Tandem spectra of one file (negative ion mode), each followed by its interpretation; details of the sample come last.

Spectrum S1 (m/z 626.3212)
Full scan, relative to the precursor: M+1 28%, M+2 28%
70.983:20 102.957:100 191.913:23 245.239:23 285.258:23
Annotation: Unknown. Retention time: 881 s. CE 40.

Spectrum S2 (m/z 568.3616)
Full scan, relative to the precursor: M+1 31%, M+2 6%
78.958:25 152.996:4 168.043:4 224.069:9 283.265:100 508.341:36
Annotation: Lipid: LPC 18:0 (C26H54NO7P, [M+HCOO]-). Retention time: 883 s. CE 40.

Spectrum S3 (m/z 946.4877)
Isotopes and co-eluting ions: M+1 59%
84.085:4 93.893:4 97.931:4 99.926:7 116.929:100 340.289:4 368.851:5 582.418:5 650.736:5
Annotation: Unassigned. Retention time: 889 s. CE 40.

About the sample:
Species: Canis lupus familiaris
Acquired on: Thermo Q Exactive Orbitrap
Preparation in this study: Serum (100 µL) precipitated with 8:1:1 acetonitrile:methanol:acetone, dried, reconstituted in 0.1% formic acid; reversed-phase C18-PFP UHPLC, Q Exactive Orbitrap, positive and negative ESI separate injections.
Material: serum
Run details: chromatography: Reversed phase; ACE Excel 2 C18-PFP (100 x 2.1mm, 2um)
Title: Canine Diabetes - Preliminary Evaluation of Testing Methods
